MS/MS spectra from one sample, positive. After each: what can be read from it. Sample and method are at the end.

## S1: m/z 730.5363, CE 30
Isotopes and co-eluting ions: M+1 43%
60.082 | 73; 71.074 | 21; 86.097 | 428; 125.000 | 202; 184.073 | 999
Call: Level 3: PC 32:2 | C40H76NO8P | [M+H]+. Only the total of carbons and double bonds is known. Elutes at 10.0 min.
Peaks:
m/z 184.073 C5H15NO4P+
m/z 125.000 C2H6O4P+
m/z 86.097 C5H12N+
m/z 60.082 C3H10N+

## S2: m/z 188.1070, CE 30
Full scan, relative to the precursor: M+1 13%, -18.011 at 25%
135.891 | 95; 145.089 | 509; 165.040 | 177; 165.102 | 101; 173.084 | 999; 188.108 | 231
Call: Composition C12H14NO+; not identified further. Confidence 0.97. Elutes at 10.0 min.
Peaks:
m/z 188.108 C12H14NO+ (precursor)
m/z 173.084 C11H11NO+•
m/z 145.089 C10H11N+•

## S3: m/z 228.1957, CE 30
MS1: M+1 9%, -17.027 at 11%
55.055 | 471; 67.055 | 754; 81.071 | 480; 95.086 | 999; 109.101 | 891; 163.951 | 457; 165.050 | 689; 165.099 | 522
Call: Composition C13H26NO2+; not identified further. Confidence 0.94. Elutes at 10.0 min.
Peaks:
m/z 109.101 C8H13+
m/z 95.086 C7H11+
m/z 81.071 C6H9+
m/z 67.055 C5H7+
m/z 55.055 C4H7+

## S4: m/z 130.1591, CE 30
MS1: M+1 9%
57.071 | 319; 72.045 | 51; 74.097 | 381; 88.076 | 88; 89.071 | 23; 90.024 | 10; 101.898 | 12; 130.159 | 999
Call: Composition C8H20N+; not identified further. Likely class: Organonitrogen compounds. Confidence 0.99. Elutes at 10.0 min.
Peaks:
m/z 130.159 C8H20N+ (precursor)
m/z 74.097 C4H12N+ loss of C4H8
m/z 57.071 C4H9+ loss of C4H11N

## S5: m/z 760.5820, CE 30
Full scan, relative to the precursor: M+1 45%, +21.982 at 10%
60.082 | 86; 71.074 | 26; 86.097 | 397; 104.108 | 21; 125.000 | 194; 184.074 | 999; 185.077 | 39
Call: Lipid: PC 34:1 (C42H82NO8P, [M+H]+). Only the total of carbons and double bonds is known. Elutes at 10.0 min.
Peaks:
m/z 184.074 C5H15NO4P+
m/z 125.000 C2H6O4P+
m/z 86.097 C5H12N+
m/z 60.082 C3H10N+

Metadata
Organism: Homo sapiens
Instrument: Thermo Q Exactive Orbitrap
Sample metadata: time: 24 h; material: cultured cells; method: positive mode, reversed phase; strain: 5637 bladder cancer cell line; chromatography: Reversed phase; Acquity UPLC HSS T3 (150 x 2.1mm,1.8um); treatment: Hypoxia plus glucose restriction
Dataset: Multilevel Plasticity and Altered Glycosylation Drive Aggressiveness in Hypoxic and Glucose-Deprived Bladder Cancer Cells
